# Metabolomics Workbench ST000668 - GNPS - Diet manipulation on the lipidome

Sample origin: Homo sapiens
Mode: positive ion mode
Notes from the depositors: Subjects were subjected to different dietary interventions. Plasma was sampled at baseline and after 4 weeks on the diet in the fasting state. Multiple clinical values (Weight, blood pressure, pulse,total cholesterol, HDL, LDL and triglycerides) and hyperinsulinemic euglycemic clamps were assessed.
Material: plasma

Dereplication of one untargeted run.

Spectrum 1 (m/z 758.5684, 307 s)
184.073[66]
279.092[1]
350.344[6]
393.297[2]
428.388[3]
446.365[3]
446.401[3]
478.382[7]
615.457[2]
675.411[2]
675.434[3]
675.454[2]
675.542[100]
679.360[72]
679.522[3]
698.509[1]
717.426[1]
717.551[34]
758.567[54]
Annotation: Level 3: PC 34:2 | C42H80NO8P | [M+H]+. Sum composition; the individual chains are not resolved.
Annotated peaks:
m/z 758.567 precursor
m/z 184.073 C5H15NO4P+

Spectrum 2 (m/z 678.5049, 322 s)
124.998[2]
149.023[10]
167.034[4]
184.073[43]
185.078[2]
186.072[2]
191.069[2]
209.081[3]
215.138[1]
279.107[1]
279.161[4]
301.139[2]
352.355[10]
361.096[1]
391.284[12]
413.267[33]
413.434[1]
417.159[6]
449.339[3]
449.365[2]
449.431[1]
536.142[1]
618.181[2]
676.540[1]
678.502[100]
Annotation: Level 3: PC 28:0 | C36H72NO8P | [M+H]+. Only the total of carbons and double bonds is known.
Annotated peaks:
m/z 678.502 precursor
m/z 449.339 C24H50O5P+
m/z 413.267 C19H42O7P+
m/z 352.355 C23H46NO+
m/z 301.139 C11H26O7P+
m/z 209.081 C11H13O4+
m/z 184.073 C5H15NO4P+
m/z 167.034 C8H7O4+
m/z 149.023 C8H5O3+

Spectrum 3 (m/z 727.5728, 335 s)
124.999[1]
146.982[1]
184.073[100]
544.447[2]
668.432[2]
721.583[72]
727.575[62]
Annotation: SM 36:3;O2, C41H79N2O6P, [M+H]+; sphingomyelin by its class-specific fragments.
Annotated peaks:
m/z 727.575 precursor
m/z 184.073 C5H15NO4P+

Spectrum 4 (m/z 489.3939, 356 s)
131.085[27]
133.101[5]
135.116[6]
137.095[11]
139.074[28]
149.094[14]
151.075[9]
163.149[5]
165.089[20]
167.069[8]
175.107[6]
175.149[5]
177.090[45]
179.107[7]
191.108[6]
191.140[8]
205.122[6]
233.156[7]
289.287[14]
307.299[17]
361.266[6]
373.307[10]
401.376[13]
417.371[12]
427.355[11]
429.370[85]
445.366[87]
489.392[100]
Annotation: Composition C31H53O4+; not identified further. (p = 0.91).
Annotated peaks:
m/z 489.392 precursor
m/z 445.366 C29H49O3+ (loss of C2H4O)
m/z 429.370 C29H49O2+ (loss of C2H4O2)
m/z 427.355 C29H47O2+ (loss of C2H6O2)
m/z 417.371 C28H49O2+ (loss of C3H4O2)
m/z 401.376 C28H49O+ (loss of C3H4O3)
m/z 307.299 C21H39O+
m/z 289.287 C21H37+
m/z 205.122 C13H17O2+
m/z 179.107 C11H15O2+
m/z 177.090 C11H13O2+
m/z 151.075 C9H11O2+
m/z 139.074 C8H11O2+
m/z 137.095 C9H13O+
m/z 135.116 C10H15+
m/z 133.101 C10H13+
m/z 131.085 C10H11+

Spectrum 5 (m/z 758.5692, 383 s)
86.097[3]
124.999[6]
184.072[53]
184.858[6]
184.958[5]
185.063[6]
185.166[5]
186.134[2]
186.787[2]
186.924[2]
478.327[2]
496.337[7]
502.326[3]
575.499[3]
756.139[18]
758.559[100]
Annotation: phosphatidylcholine; PC 34:2; C42H80NO8P; [M+H]+. Sum composition; the individual chains are not resolved.
Annotated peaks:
m/z 758.559 precursor
m/z 502.326 C26H49NO6P+
m/z 496.337 C24H51NO7P+
m/z 184.072 C5H15NO4P+
m/z 124.999 C2H6O4P+
m/z 86.097 C5H12N+

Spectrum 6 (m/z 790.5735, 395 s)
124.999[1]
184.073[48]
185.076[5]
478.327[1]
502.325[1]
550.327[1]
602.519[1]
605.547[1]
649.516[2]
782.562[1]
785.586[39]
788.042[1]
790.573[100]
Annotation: Lipid: PC O-38:7 (C46H80NO7P, [M+H]+). Sum composition; the individual chains are not resolved.
Annotated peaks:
m/z 790.573 precursor
m/z 184.073 C5H15NO4P+

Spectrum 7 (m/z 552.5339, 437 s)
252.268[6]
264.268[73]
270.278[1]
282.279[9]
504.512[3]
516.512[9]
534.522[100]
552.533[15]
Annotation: Fragments are those of a ceramide. Mass fits Cer 18:1;O2/17:0, C35H69NO3, as [M+H]+.
Annotated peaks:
m/z 552.533 precursor
m/z 534.522 C35H68NO2+ (loss of H2O)
m/z 516.512 C35H66NO+ (loss of 2 H2O)
m/z 282.279 C18H36NO+
m/z 264.268 C18H34N+
m/z 252.268 C17H34N+

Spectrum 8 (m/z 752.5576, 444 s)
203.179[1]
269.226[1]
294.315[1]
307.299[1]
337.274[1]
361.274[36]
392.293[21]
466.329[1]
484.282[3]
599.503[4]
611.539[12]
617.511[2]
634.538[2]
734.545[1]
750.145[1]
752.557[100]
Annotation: [M+H]+ of PE O-38:5, C43H78NO7P. (p = 0.99).
Annotated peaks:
m/z 752.557 precursor
m/z 734.545 C43H77NO6P+ (loss of H2O)
m/z 611.539 C41H71O3+
m/z 599.503 C39H67O4+
m/z 484.282 C25H43NO6P+
m/z 361.274 C23H37O3+
m/z 307.299 C21H39O+

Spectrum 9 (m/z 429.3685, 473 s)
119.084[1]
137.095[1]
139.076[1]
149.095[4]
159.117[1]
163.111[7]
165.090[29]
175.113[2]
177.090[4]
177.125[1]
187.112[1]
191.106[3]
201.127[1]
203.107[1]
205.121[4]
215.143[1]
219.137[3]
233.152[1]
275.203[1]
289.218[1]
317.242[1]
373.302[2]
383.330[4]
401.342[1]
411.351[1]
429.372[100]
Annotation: Composition C29H49O2+; not identified further. Class: Prenol lipids. (p = 0.98).
Annotated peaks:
m/z 429.372 precursor
m/z 383.330 C27H43O+ (loss of C2H6O)
m/z 219.137 C14H19O2+
m/z 191.106 C12H15O2+
m/z 177.090 C11H13O2+
m/z 165.090 C10H13O2+
m/z 163.111 C11H15O+
Structure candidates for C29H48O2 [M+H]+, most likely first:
Cc1c(C)c2c(c(C)c1O)CCC(C)(C=CCC(C)CCCC(C)CCCC(C)C)O2 (26%)
something else (74%)

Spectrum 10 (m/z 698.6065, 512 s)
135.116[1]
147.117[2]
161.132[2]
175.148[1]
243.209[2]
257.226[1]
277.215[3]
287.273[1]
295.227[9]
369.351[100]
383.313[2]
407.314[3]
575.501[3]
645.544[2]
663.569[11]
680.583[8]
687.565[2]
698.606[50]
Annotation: Ion C45H80NO4+, likely [M+NH4]+ of C45H76O4; structure open. (p = 0.98).
Annotated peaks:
m/z 698.606 precursor
m/z 663.569 C45H75O3+ (loss of H2O + NH3)
m/z 369.351 C27H45+
m/z 295.227 C18H31O3+

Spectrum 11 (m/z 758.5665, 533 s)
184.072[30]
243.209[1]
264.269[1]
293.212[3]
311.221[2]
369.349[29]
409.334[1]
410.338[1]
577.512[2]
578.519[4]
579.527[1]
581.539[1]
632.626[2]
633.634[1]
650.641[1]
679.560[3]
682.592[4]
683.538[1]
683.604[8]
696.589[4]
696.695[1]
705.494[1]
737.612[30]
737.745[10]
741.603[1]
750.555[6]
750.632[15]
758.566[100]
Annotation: Level 3: PC 34:2 | C42H80NO8P | [M+H]+. Sum composition; the individual chains are not resolved.
Annotated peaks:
m/z 758.566 precursor
m/z 683.538 C40H76O6P+ (loss of C2H5NO2)
m/z 410.338 C21H49NO4P+
m/z 369.349 C27H45+
m/z 311.221 C18H31O4+
m/z 184.072 C9H12O4+•

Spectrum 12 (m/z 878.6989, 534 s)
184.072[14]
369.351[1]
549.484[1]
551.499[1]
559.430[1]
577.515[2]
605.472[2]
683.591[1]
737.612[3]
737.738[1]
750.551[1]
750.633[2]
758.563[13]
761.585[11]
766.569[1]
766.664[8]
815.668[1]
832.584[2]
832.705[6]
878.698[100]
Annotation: ether phosphatidylcholine; PC O-44:5; C52H96NO7P; [M+H]+.
Annotated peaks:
m/z 878.698 precursor
m/z 815.668 C51H92O5P+ (loss of CH5NO2)
m/z 766.569 C44H81NO7P+
m/z 761.585 C46H82O6P+
m/z 577.515 C37H69O4+
m/z 369.351 C27H45+
m/z 184.072 C5H15NO4P+

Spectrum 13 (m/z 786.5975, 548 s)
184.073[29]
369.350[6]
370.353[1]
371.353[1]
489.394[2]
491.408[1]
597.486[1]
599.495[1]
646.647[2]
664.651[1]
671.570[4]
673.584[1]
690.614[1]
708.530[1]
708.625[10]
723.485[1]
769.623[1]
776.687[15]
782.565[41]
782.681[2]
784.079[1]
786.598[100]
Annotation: PC 36:2, C44H84NO8P, [M+H]+; phosphatidylcholine by its class-specific fragments. Only the total of carbons and double bonds is known.
Annotated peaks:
m/z 786.598 precursor
m/z 671.570 C40H80O5P+
m/z 646.647 C43H84NO2+
m/z 489.394 C31H53O4+
m/z 369.350 C27H45+
m/z 184.073 C5H15NO4P+

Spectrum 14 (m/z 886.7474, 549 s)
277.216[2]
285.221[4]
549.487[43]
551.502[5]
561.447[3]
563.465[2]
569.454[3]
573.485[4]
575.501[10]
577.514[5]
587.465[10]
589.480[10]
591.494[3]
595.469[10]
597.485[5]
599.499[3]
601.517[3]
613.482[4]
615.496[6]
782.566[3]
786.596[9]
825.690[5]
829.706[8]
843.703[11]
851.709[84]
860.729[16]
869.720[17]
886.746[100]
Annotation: Best ion formula, uncertain: C55H100NO7+.
Annotated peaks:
m/z 886.746 precursor
m/z 869.720 C55H97O7+ (loss of NH3)
m/z 860.729 C53H98NO7+ (loss of C2H2)
m/z 851.709 C55H95O6+ (loss of H2O + NH3)
m/z 843.703 C53H95O7+ (loss of C2H5N)
m/z 615.496 C39H67O5+
m/z 613.482 C39H65O5+
m/z 599.499 C39H67O4+
m/z 597.485 C39H65O4+
m/z 589.480 C37H65O5+
m/z 587.465 C37H63O5+
m/z 575.501 C37H67O4+
m/z 573.485 C37H65O4+
m/z 569.454 C37H61O4+
m/z 551.502 C35H67O4+
m/z 549.487 C35H65O4+
m/z 285.221 C20H29O+

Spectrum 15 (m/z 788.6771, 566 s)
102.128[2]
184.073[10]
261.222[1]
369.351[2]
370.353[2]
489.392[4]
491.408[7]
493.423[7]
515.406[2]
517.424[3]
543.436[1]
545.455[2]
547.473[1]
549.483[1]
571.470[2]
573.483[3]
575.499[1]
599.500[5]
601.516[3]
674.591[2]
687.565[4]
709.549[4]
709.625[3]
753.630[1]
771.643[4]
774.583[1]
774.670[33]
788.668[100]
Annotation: [M+NH4]+ of TG 46:4, C49H86O6 (rule-based lipid annotation). Only the total of carbons and double bonds is known.
Annotated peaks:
m/z 788.668 precursor
m/z 601.516 C39H69O4+
m/z 599.500 C39H67O4+
m/z 571.470 C37H63O4+
m/z 545.455 C35H61O4+
m/z 517.424 C33H57O4+
m/z 515.406 C33H55O4+
m/z 493.423 C31H57O4+
m/z 491.408 C31H55O4+
m/z 489.392 C31H53O4+
m/z 369.351 C27H45+
m/z 102.128 C6H16N+

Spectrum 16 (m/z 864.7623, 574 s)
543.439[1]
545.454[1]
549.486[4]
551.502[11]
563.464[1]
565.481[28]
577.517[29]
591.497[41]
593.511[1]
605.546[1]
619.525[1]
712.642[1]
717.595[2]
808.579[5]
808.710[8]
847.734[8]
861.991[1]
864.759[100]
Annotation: Composition C53H102NO7+; not identified further. (p = 0.99).
Annotated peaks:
m/z 864.759 precursor
m/z 847.734 C53H99O7+ (loss of NH3)
m/z 591.497 C37H67O5+
m/z 577.517 C37H69O4+
m/z 565.481 C35H65O5+
m/z 551.502 C35H67O4+
m/z 549.486 C35H65O4+

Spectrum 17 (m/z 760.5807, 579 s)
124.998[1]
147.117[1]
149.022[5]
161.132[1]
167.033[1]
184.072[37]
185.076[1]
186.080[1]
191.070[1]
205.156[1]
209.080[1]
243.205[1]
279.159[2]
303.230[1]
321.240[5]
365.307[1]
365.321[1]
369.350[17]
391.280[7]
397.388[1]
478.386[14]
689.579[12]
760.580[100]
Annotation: phosphatidylcholine; PC 34:1; C42H82NO8P; [M+H]+. Only the total of carbons and double bonds is known.
Annotated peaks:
m/z 760.580 precursor
m/z 369.350 C27H45+
m/z 321.240 C20H33O3+
m/z 279.159 C16H23O4+
m/z 184.072 C5H15NO4P+
m/z 149.022 C8H5O3+

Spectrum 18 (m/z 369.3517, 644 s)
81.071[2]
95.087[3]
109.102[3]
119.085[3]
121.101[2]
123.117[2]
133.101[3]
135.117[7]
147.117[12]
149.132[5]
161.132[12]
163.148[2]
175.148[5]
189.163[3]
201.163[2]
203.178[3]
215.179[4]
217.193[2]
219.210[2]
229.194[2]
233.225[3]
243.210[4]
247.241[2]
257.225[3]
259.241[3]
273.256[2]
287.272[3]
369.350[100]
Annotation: Composition C27H45+; not identified further. (p = 1.00).
Annotated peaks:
m/z 369.350 precursor
m/z 287.272 C21H35+ (loss of C6H10)
m/z 273.256 C20H33+ (loss of C7H12)
m/z 259.241 C19H31+
m/z 257.225 C19H29+
m/z 247.241 C18H31+
m/z 243.210 C18H27+
m/z 233.225 C17H29+
m/z 229.194 C17H25+
m/z 219.210 C16H27+
m/z 217.193 C16H25+
m/z 215.179 C16H23+
m/z 203.178 C15H23+
m/z 201.163 C15H21+
m/z 189.163 C14H21+
m/z 175.148 C13H19+
m/z 163.148 C12H19+
m/z 161.132 C12H17+
m/z 149.132 C11H17+
m/z 147.117 C11H15+
m/z 135.117 C10H15+
m/z 133.101 C10H13+
m/z 123.117 C9H15+
m/z 121.101 C9H13+
m/z 119.085 C9H11+
m/z 109.102 C8H13+

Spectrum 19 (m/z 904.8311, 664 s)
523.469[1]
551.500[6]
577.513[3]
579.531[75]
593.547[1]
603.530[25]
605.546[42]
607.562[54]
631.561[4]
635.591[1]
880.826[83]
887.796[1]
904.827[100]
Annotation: Level 3: TG 54:2 | C57H106O6 | [M+NH4]+. Only the total of carbons and double bonds is known.
Annotated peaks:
m/z 904.827 precursor
m/z 607.562 C39H75O4+
m/z 605.546 C39H73O4+
m/z 579.531 C37H71O4+
m/z 551.500 C35H67O4+

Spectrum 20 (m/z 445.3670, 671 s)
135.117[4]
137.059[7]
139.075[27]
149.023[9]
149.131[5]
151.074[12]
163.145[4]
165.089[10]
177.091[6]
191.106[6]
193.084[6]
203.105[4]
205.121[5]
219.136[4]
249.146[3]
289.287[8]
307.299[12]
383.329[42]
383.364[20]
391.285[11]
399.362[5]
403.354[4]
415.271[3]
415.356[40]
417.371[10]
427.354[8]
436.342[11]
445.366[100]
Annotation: Best ion formula, uncertain: C29H49O3+. (p = 0.82).
Annotated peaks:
m/z 445.366 precursor
m/z 427.354 C29H47O2+ (loss of H2O)
m/z 417.371 C28H49O2+ (loss of CO)
m/z 415.356 C28H47O2+ (loss of CH2O)
m/z 403.354 C27H47O2+ (loss of C2H2O)
m/z 399.362 C28H47O+ (loss of CH2O2)
m/z 383.329 C27H43O+ (loss of C2H6O2)
m/z 307.299 C21H39O+
m/z 289.287 C21H37+
m/z 205.121 C13H17O2+
m/z 203.105 C13H15O2+
m/z 191.106 C12H15O2+
m/z 177.091 C11H13O2+
m/z 151.074 C9H11O2+
m/z 149.131 C11H17+
m/z 149.023 C8H5O3+
m/z 139.075 C8H11O2+
m/z 137.059 C8H9O2+
m/z 135.117 C10H15+

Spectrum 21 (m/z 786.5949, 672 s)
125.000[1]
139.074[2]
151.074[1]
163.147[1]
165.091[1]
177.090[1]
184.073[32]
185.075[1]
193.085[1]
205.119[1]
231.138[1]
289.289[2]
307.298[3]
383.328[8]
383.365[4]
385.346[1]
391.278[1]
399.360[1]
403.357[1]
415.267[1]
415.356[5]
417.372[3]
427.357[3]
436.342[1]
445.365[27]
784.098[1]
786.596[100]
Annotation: PC 36:2, C44H84NO8P, [M+H]+; phosphatidylcholine by its class-specific fragments. Sum composition; the individual chains are not resolved.
Annotated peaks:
m/z 786.596 precursor
m/z 445.365 C29H49O3+
m/z 436.342 C26H46NO4+
m/z 427.357 C29H47O2+
m/z 417.372 C28H49O2+
m/z 415.356 C28H47O2+
m/z 399.360 C28H47O+
m/z 383.365 C28H47+
m/z 383.328 C27H43O+
m/z 307.298 C21H39O+
m/z 289.289 C21H37+
m/z 184.073 C5H15NO4P+
m/z 139.074 C8H11O2+

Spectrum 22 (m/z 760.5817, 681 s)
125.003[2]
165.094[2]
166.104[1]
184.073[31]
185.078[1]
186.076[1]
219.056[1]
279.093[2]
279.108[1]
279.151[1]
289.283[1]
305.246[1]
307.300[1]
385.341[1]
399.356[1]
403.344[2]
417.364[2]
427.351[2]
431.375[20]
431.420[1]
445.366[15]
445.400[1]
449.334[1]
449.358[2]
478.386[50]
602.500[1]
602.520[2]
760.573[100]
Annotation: Lipid: PC 34:1 (C42H82NO8P, [M+H]+).
Annotated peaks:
m/z 478.386 C29H52NO4+
m/z 431.375 C28H49NO2+•
m/z 184.073 C5H15NO4P+

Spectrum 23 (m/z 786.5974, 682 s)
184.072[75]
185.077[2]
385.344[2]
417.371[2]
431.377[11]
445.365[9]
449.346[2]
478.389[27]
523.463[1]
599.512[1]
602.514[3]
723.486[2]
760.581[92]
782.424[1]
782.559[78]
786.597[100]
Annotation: Fragments are those of a phosphatidylcholine. Mass fits PC 36:2, C44H84NO8P, as [M+H]+.
Annotated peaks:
m/z 786.597 precursor
m/z 760.581 C42H83NO8P+ (loss of C2H2)
m/z 478.389 C29H52NO4+
m/z 445.365 C29H49O3+
m/z 184.072 C5H15NO4P+

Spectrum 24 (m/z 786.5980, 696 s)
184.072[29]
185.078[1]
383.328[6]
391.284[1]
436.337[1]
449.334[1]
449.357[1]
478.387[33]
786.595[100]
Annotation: Lipid: PC 36:2 (C44H84NO8P, [M+H]+). Only the total of carbons and double bonds is known.
Annotated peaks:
m/z 786.595 precursor
m/z 478.387 C29H52NO4+
m/z 184.072 C5H15NO4P+
